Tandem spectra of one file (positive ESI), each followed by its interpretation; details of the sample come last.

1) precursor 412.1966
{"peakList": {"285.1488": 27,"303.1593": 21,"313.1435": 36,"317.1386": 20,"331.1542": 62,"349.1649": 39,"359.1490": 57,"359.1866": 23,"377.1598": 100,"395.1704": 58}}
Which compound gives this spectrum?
Likely formula C20H26O8 ([M+NH4]+, ion C20H30NO8+). Retention 6.0 min.
Peak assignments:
  m/z 285.1488 C18H21O3+ loss of C2H9NO5
  m/z 303.1593 C18H23O4+ loss of C2H7NO4
  m/z 313.1435 C19H21O4+ loss of CH9NO4
  m/z 317.1386 C18H21O5+ loss of C2H9NO3
  m/z 331.1542 C19H23O5+ loss of CH7NO3
  m/z 349.1649 C19H25O6+ loss of CH5NO2
  m/z 359.1490 C20H23O6+ loss of 2 H2O + NH3
  m/z 377.1598 C20H25O7+ loss of H2O + NH3
  m/z 395.1704 C20H27O8+ loss of NH3

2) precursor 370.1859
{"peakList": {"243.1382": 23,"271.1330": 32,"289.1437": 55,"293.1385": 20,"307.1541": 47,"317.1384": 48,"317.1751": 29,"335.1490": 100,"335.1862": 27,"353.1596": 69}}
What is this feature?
Likely formula C18H24O7 ([M+NH4]+, ion C18H28NO7+). Retention 6.0 min.
Peak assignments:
  m/z 243.1382 C16H19O2+ loss of C2H9NO5
  m/z 271.1330 C17H19O3+ loss of CH9NO4
  m/z 289.1437 C17H21O4+ loss of CH7NO3
  m/z 293.1385 C16H21O5+ loss of C2H7NO2
  m/z 307.1541 C17H23O5+ loss of CH5NO2
  m/z 317.1384 C18H21O5+ loss of 2 H2O + NH3
  m/z 335.1490 C18H23O6+ loss of H2O + NH3
  m/z 353.1596 C18H25O7+ loss of NH3

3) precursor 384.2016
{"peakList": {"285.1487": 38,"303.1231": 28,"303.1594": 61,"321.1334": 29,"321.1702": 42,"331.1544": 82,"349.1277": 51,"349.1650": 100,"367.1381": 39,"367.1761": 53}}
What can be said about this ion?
Likely formula C19H26O7 ([M+NH4]+, ion C19H30NO7+). Retention 6.0 min.
Peak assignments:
  m/z 285.1487 C18H21O3+ loss of CH9NO4
  m/z 303.1231 C17H19O5+ loss of C2H11NO2
  m/z 303.1594 C18H23O4+ loss of CH7NO3
  m/z 321.1334 C17H21O6+ loss of C2H9NO
  m/z 321.1702 C18H25O5+ loss of CH5NO2
  m/z 331.1544 C19H23O5+ loss of 2 H2O + NH3
  m/z 349.1650 C19H25O6+ loss of H2O + NH3
  m/z 367.1761 C19H27O7+ loss of NH3

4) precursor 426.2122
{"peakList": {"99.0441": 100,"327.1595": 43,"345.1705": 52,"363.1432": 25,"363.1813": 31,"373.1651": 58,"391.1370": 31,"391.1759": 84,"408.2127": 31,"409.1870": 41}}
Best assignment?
Likely formula C21H28O8 ([M+NH4]+, ion C21H32NO8+). Retention 6.0 min.
Peak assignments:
  m/z 99.0441 C5H7O2+
  m/z 327.1595 C20H23O4+ loss of CH9NO4
  m/z 345.1705 C20H25O5+ loss of CH7NO3
  m/z 363.1432 C19H23O7+ loss of C2H9NO
  m/z 363.1813 C20H27O6+ loss of CH5NO2
  m/z 373.1651 C21H25O6+ loss of 2 H2O + NH3
  m/z 391.1759 C21H27O7+ loss of H2O + NH3
  m/z 409.1870 C21H29O8+ loss of NH3

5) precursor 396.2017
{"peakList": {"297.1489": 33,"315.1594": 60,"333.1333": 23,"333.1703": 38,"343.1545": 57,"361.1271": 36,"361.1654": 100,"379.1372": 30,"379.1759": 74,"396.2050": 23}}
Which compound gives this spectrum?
Likely formula C20H26O7 ([M+NH4]+, ion C20H30NO7+). Retention 6.0 min.
Peak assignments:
  m/z 297.1489 C19H21O3+ loss of CH9NO4
  m/z 315.1594 C19H23O4+ loss of CH7NO3
  m/z 333.1333 C18H21O6+ loss of C2H9NO
  m/z 333.1703 C19H25O5+ loss of CH5NO2
  m/z 343.1545 C20H23O5+ loss of 2 H2O + NH3
  m/z 361.1654 C20H25O6+ loss of H2O + NH3
  m/z 379.1759 C20H27O7+ loss of NH3
  m/z 396.2050 precursor

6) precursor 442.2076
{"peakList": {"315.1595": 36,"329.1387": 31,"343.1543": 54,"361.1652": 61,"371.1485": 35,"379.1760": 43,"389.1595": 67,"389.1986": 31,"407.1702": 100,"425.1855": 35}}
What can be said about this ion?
Likely formula C21H28O9 ([M+NH4]+, ion C21H32NO9+). Retention 6.1 min.
Peak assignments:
  m/z 315.1595 C19H23O4+ loss of C2H9NO5
  m/z 329.1387 C19H21O5+ loss of C2H11NO4
  m/z 343.1543 C20H23O5+ loss of CH9NO4
  m/z 361.1652 C20H25O6+ loss of CH7NO3
  m/z 371.1485 C21H23O6+ loss of H9NO3
  m/z 379.1760 C20H27O7+ loss of CH5NO2
  m/z 389.1595 C21H25O7+ loss of 2 H2O + NH3
  m/z 407.1702 C21H27O8+ loss of H2O + NH3

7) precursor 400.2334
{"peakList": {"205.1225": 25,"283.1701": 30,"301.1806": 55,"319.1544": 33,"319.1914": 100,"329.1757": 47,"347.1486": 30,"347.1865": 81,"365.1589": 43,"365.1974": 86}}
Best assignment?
Likely formula C20H30O7 ([M+NH4]+, ion C20H34NO7+). Retention 6.1 min.
Peak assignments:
  m/z 205.1225 C13H17O2+ loss of C7H17NO5
  m/z 283.1701 C19H23O2+ loss of CH11NO5
  m/z 301.1806 C19H25O3+ loss of CH9NO4
  m/z 319.1544 C18H23O5+ loss of C2H11NO2
  m/z 319.1914 C19H27O4+ loss of CH7NO3
  m/z 329.1757 C20H25O4+ loss of H9NO3
  m/z 347.1865 C20H27O5+ loss of 2 H2O + NH3

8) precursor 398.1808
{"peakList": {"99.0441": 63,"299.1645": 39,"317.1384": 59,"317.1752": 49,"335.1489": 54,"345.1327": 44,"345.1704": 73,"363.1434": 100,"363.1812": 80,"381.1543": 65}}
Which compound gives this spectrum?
Likely formula C19H24O8 ([M+NH4]+, ion C19H28NO8+). Retention 6.1 min.
Peak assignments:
  m/z 99.0441 C5H7O2+
  m/z 317.1384 C18H21O5+ loss of CH7NO3
  m/z 335.1489 C18H23O6+ loss of CH5NO2
  m/z 345.1327 C19H21O6+ loss of 2 H2O + NH3
  m/z 363.1434 C19H23O7+ loss of H2O + NH3
  m/z 381.1543 C19H25O8+ loss of NH3

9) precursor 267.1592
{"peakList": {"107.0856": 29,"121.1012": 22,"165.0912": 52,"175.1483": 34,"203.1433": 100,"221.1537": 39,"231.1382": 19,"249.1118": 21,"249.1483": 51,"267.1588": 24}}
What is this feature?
Composition C15H23O4+; not identified further. Retention 6.1 min.
Peak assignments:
  m/z 107.0856 C8H11+ loss of C7H12O4
  m/z 121.1012 C9H13+ loss of C6H10O4
  m/z 165.0912 C10H13O2+ loss of C5H10O2
  m/z 175.1483 C13H19+ loss of C2H4O4
  m/z 203.1433 C14H19O+ loss of CH2O2 + H2O
  m/z 221.1537 C14H21O2+ loss of CH2O2
  m/z 231.1382 C15H19O2+ loss of 2 H2O
  m/z 249.1483 C15H21O3+ loss of H2O
  m/z 267.1588 precursor

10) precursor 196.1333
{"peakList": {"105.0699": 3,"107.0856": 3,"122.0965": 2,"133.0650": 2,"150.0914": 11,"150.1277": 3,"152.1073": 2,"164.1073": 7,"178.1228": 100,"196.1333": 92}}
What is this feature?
Composition C11H18NO2+; not identified further. Retention 6.1 min.
Peak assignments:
  m/z 150.0914 C9H12NO+ loss of C2H6O
  m/z 164.1073 C10H14NO+ loss of CH4O
  m/z 178.1228 C11H16NO+ loss of H2O
  m/z 196.1333 precursor

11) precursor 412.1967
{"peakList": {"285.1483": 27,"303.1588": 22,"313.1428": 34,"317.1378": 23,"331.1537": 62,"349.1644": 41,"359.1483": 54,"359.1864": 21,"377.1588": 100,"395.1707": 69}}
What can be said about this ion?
Likely formula C20H26O8 ([M+NH4]+, ion C20H30NO8+). Retention 6.1 min.
Peak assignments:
  m/z 285.1483 C18H21O3+ loss of C2H9NO5
  m/z 303.1588 C18H23O4+ loss of C2H7NO4
  m/z 313.1428 C19H21O4+ loss of CH9NO4
  m/z 317.1378 C18H21O5+ loss of C2H9NO3
  m/z 331.1537 C19H23O5+ loss of CH7NO3
  m/z 349.1644 C19H25O6+ loss of CH5NO2
  m/z 359.1483 C20H23O6+ loss of 2 H2O + NH3
  m/z 377.1588 C20H25O7+ loss of H2O + NH3
  m/z 395.1707 C20H27O8+ loss of NH3

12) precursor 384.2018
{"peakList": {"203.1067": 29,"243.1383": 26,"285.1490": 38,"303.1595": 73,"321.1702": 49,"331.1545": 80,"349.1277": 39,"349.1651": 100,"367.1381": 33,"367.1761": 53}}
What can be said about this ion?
Likely formula C19H26O7 ([M+NH4]+, ion C19H30NO7+). Retention 6.1 min.
Peak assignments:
  m/z 203.1067 C13H15O2+ loss of C6H15NO5
  m/z 243.1383 C16H19O2+ loss of C3H11NO5
  m/z 285.1490 C18H21O3+ loss of CH9NO4
  m/z 303.1595 C18H23O4+ loss of CH7NO3
  m/z 321.1702 C18H25O5+ loss of CH5NO2
  m/z 331.1545 C19H23O5+ loss of 2 H2O + NH3
  m/z 349.1651 C19H25O6+ loss of H2O + NH3
  m/z 367.1761 C19H27O7+ loss of NH3

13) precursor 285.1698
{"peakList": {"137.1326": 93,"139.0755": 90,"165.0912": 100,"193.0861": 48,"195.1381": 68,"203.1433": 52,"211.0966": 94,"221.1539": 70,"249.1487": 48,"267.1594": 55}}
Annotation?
Composition C15H25O5+; not identified further. Retention 6.1 min.
Peak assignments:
  m/z 137.1326 C10H17+ loss of C5H8O5
  m/z 139.0755 C8H11O2+ loss of C7H14O3
  m/z 165.0912 C10H13O2+ loss of C5H12O3
  m/z 195.1381 C12H19O2+ loss of C3H6O3
  m/z 203.1433 C14H19O+ loss of CH6O4
  m/z 211.0966 C11H15O4+ loss of C4H10O
  m/z 221.1539 C14H21O2+ loss of CH2O2 + H2O
  m/z 249.1487 C15H21O3+ loss of 2 H2O
  m/z 267.1594 C15H23O4+ loss of H2O

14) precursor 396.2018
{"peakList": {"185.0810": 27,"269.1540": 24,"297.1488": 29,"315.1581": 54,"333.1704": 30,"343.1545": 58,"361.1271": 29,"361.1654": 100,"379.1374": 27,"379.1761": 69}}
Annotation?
Likely formula C20H26O7 ([M+NH4]+, ion C20H30NO7+). Retention 6.2 min.
Peak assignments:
  m/z 185.0810 C9H13O4+
  m/z 269.1540 C18H21O2+ loss of C2H9NO5
  m/z 297.1488 C19H21O3+ loss of CH9NO4
  m/z 333.1704 C19H25O5+ loss of CH5NO2
  m/z 343.1545 C20H23O5+ loss of 2 H2O + NH3
  m/z 361.1654 C20H25O6+ loss of H2O + NH3
  m/z 379.1761 C20H27O7+ loss of NH3

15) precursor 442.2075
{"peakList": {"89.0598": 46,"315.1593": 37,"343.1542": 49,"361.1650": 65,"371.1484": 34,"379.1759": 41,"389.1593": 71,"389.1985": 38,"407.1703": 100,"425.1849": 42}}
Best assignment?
Likely formula C21H28O9 ([M+NH4]+, ion C21H32NO9+). Retention 6.2 min.
Peak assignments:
  m/z 89.0598 C4H9O2+
  m/z 315.1593 C19H23O4+ loss of C2H9NO5
  m/z 343.1542 C20H23O5+ loss of CH9NO4
  m/z 361.1650 C20H25O6+ loss of CH7NO3
  m/z 371.1484 C21H23O6+ loss of H9NO3
  m/z 379.1759 C20H27O7+ loss of CH5NO2
  m/z 389.1593 C21H25O7+ loss of 2 H2O + NH3
  m/z 407.1703 C21H27O8+ loss of H2O + NH3

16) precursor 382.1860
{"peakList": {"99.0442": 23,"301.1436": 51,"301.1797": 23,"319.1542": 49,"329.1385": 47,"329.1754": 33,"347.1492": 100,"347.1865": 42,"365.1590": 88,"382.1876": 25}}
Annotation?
Composition C19H28NO7+; not identified further. Retention 6.2 min.
Peak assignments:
  m/z 99.0442 C5H7O2+
  m/z 301.1436 C18H21O4+ loss of CH7NO3
  m/z 319.1542 C18H23O5+ loss of CH5NO2
  m/z 329.1385 C19H21O5+ loss of 2 H2O + NH3
  m/z 347.1492 C19H23O6+ loss of H2O + NH3
  m/z 365.1590 C19H25O7+ loss of NH3
  m/z 382.1876 precursor

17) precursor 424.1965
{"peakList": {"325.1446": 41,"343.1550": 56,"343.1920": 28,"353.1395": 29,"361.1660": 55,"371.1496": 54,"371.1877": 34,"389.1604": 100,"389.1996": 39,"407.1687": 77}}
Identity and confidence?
Likely formula C21H26O8 ([M+NH4]+, ion C21H30NO8+). Retention 6.2 min.
Peak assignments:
  m/z 325.1446 C20H21O4+ loss of CH9NO4
  m/z 343.1550 C20H23O5+ loss of CH7NO3
  m/z 353.1395 C21H21O5+ loss of H9NO3
  m/z 361.1660 C20H25O6+ loss of CH5NO2
  m/z 371.1496 C21H23O6+ loss of 2 H2O + NH3
  m/z 389.1604 C21H25O7+ loss of H2O + NH3

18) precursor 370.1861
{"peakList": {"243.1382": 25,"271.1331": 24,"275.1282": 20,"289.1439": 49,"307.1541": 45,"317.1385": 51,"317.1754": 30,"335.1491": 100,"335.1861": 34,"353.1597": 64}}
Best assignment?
Likely formula C18H24O7 ([M+NH4]+, ion C18H28NO7+). Retention 6.2 min.
Peak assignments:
  m/z 243.1382 C16H19O2+ loss of C2H9NO5
  m/z 271.1331 C17H19O3+ loss of CH9NO4
  m/z 275.1282 C16H19O4+ loss of C2H9NO3
  m/z 289.1439 C17H21O4+ loss of CH7NO3
  m/z 307.1541 C17H23O5+ loss of CH5NO2
  m/z 317.1385 C18H21O5+ loss of 2 H2O + NH3
  m/z 335.1491 C18H23O6+ loss of H2O + NH3
  m/z 353.1597 C18H25O7+ loss of NH3

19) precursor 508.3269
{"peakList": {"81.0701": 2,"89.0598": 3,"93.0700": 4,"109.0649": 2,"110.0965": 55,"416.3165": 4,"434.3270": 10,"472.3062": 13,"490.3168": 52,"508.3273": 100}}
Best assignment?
Composition C28H46NO7+; not identified further. Retention 6.2 min.
Peak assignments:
  m/z 93.0700 C7H9+
  m/z 110.0965 C7H12N+
  m/z 416.3165 C26H42NO3+ loss of C2H4O4
  m/z 434.3270 C26H44NO4+ loss of C2H2O3
  m/z 472.3062 C28H42NO5+ loss of 2 H2O
  m/z 490.3168 C28H44NO6+ loss of H2O
  m/z 508.3273 precursor

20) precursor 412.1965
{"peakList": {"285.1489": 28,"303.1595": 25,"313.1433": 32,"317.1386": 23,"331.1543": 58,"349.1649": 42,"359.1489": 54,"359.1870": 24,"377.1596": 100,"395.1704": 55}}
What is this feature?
Likely formula C20H26O8 ([M+NH4]+, ion C20H30NO8+). Retention 6.2 min.
Peak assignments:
  m/z 285.1489 C18H21O3+ loss of C2H9NO5
  m/z 303.1595 C18H23O4+ loss of C2H7NO4
  m/z 313.1433 C19H21O4+ loss of CH9NO4
  m/z 317.1386 C18H21O5+ loss of C2H9NO3
  m/z 331.1543 C19H23O5+ loss of CH7NO3
  m/z 349.1649 C19H25O6+ loss of CH5NO2
  m/z 359.1489 C20H23O6+ loss of 2 H2O + NH3
  m/z 377.1596 C20H25O7+ loss of H2O + NH3
  m/z 395.1704 C20H27O8+ loss of NH3

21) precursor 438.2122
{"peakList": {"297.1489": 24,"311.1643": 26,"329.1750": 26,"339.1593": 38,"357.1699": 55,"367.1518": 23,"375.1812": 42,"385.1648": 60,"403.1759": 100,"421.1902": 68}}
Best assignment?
Likely formula C22H28O8 ([M+NH4]+, ion C22H32NO8+). Retention 6.2 min.
Peak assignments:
  m/z 297.1489 C19H21O3+ loss of C3H11NO5
  m/z 311.1643 C20H23O3+ loss of C2H9NO5
  m/z 329.1750 C20H25O4+ loss of C2H7NO4
  m/z 339.1593 C21H23O4+ loss of CH9NO4
  m/z 357.1699 C21H25O5+ loss of CH7NO3
  m/z 375.1812 C21H27O6+ loss of CH5NO2
  m/z 385.1648 C22H25O6+ loss of 2 H2O + NH3
  m/z 403.1759 C22H27O7+ loss of H2O + NH3

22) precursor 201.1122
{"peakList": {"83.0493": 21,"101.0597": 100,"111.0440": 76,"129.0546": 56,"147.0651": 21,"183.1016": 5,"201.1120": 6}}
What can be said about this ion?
Composition C10H17O4+; not identified further. Retention 6.2 min.
Peak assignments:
  m/z 83.0493 C5H7O+ loss of C5H10O3
  m/z 101.0597 C5H9O2+ loss of C5H8O2
  m/z 111.0440 C6H7O2+ loss of C4H10O2
  m/z 129.0546 C6H9O3+ loss of C4H8O
  m/z 147.0651 C6H11O4+ loss of C4H6
  m/z 183.1016 C10H15O3+ loss of H2O
  m/z 201.1120 precursor

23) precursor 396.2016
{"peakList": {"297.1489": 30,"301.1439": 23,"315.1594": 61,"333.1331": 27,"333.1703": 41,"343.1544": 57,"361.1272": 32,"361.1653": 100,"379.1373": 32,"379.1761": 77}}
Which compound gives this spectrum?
Likely formula C20H26O7 ([M+NH4]+, ion C20H30NO7+). Retention 6.3 min.
Peak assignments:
  m/z 297.1489 C19H21O3+ loss of CH9NO4
  m/z 301.1439 C18H21O4+ loss of C2H9NO3
  m/z 315.1594 C19H23O4+ loss of CH7NO3
  m/z 333.1331 C18H21O6+ loss of C2H9NO
  m/z 333.1703 C19H25O5+ loss of CH5NO2
  m/z 343.1544 C20H23O5+ loss of 2 H2O + NH3
  m/z 361.1653 C20H25O6+ loss of H2O + NH3
  m/z 379.1761 C20H27O7+ loss of NH3

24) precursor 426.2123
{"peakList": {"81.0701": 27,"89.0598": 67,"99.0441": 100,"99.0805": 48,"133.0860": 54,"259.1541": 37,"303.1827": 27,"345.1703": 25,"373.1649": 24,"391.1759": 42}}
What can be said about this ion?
Composition C21H32NO8+; not identified further. Retention 6.3 min.
Peak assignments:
  m/z 81.0701 C6H9+
  m/z 89.0598 C4H9O2+
  m/z 99.0441 C5H7O2+
  m/z 99.0805 C6H11O+
  m/z 133.0860 C6H13O3+
  m/z 259.1541 C13H23O5+ loss of C8H9NO3
  m/z 303.1827 C18H25NO3+•
  m/z 345.1703 C20H25O5+ loss of CH7NO3
  m/z 373.1649 C21H25O6+ loss of 2 H2O + NH3
  m/z 391.1759 C21H27O7+ loss of H2O + NH3

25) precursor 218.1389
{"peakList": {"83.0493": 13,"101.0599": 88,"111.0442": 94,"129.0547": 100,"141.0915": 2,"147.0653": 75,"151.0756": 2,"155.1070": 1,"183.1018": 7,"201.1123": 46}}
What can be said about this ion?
Composition C10H20NO4+; not identified further. Retention 6.3 min.
Peak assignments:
  m/z 83.0493 C5H7O+ loss of C5H13NO3
  m/z 101.0599 C5H9O2+ loss of C5H11NO2
  m/z 111.0442 C6H7O2+ loss of C4H13NO2
  m/z 129.0547 C6H9O3+ loss of C4H11NO
  m/z 147.0653 C6H11O4+ loss of C4H9N
  m/z 183.1018 C10H15O3+ loss of H2O + NH3
  m/z 201.1123 C10H17O4+ loss of NH3

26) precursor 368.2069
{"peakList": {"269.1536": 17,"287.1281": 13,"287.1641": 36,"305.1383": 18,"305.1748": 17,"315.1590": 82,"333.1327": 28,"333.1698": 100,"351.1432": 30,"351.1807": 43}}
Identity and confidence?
Likely formula C19H26O6 ([M+NH4]+, ion C19H30NO6+). Retention 6.3 min.
Peak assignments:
  m/z 269.1536 C18H21O2+ loss of CH9NO4
  m/z 287.1281 C17H19O4+ loss of C2H11NO2
  m/z 287.1641 C18H23O3+ loss of CH7NO3
  m/z 305.1383 C17H21O5+ loss of C2H9NO
  m/z 305.1748 C18H25O4+ loss of CH5NO2
  m/z 315.1590 C19H23O4+ loss of 2 H2O + NH3
  m/z 333.1698 C19H25O5+ loss of H2O + NH3
  m/z 351.1807 C19H27O6+ loss of NH3

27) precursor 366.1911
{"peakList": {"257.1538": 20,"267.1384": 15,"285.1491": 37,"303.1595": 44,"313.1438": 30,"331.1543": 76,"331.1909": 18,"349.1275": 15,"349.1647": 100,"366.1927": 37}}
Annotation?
Composition C19H28NO6+; not identified further. Retention 6.3 min.
Peak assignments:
  m/z 257.1538 C17H21O2+ loss of C2H7NO4
  m/z 267.1384 C18H19O2+ loss of CH9NO4
  m/z 285.1491 C18H21O3+ loss of CH7NO3
  m/z 303.1595 C18H23O4+ loss of CH5NO2
  m/z 313.1438 C19H21O4+ loss of 2 H2O + NH3
  m/z 331.1543 C19H23O5+ loss of H2O + NH3
  m/z 349.1647 C19H25O6+ loss of NH3
  m/z 366.1927 precursor

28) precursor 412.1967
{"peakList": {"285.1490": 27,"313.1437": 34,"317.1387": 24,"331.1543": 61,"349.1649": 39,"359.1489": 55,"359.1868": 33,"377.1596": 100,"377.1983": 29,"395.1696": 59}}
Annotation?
Likely formula C20H26O8 ([M+NH4]+, ion C20H30NO8+). Retention 6.3 min.
Peak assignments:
  m/z 285.1490 C18H21O3+ loss of C2H9NO5
  m/z 313.1437 C19H21O4+ loss of CH9NO4
  m/z 317.1387 C18H21O5+ loss of C2H9NO3
  m/z 331.1543 C19H23O5+ loss of CH7NO3
  m/z 349.1649 C19H25O6+ loss of CH5NO2
  m/z 359.1489 C20H23O6+ loss of 2 H2O + NH3
  m/z 377.1596 C20H25O7+ loss of H2O + NH3
  m/z 395.1696 C20H27O8+ loss of NH3

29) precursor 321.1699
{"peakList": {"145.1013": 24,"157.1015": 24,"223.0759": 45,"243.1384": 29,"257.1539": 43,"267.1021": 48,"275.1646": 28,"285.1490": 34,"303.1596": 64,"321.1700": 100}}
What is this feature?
Composition C18H25O5+; not identified further. Retention 6.3 min.
Peak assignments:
  m/z 145.1013 C11H13+ loss of C7H12O5
  m/z 157.1015 C12H13+ loss of C6H12O5
  m/z 223.0759 C15H11O2+ loss of C3H14O3
  m/z 243.1384 C16H19O2+ loss of C2H6O3
  m/z 257.1539 C17H21O2+ loss of CH2O2 + H2O
  m/z 275.1646 C17H23O3+ loss of CH2O2
  m/z 285.1490 C18H21O3+ loss of 2 H2O
  m/z 303.1596 C18H23O4+ loss of H2O
  m/z 321.1700 precursor

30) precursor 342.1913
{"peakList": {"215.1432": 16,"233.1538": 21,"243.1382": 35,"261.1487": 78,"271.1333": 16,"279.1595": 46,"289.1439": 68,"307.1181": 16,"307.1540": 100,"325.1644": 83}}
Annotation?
Likely formula C17H24O6 ([M+NH4]+, ion C17H28NO6+). Retention 6.3 min.
Peak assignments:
  m/z 215.1432 C15H19O+ loss of C2H9NO5
  m/z 233.1538 C15H21O2+ loss of C2H7NO4
  m/z 243.1382 C16H19O2+ loss of CH9NO4
  m/z 261.1487 C16H21O3+ loss of CH7NO3
  m/z 271.1333 C17H19O3+ loss of H9NO3
  m/z 279.1595 C16H23O4+ loss of CH5NO2
  m/z 289.1439 C17H21O4+ loss of 2 H2O + NH3
  m/z 307.1540 C17H23O5+ loss of H2O + NH3
  m/z 325.1644 C17H25O6+ loss of NH3

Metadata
Source given for the study: environmental samples
Mass spectrometer: Q Exactive
Study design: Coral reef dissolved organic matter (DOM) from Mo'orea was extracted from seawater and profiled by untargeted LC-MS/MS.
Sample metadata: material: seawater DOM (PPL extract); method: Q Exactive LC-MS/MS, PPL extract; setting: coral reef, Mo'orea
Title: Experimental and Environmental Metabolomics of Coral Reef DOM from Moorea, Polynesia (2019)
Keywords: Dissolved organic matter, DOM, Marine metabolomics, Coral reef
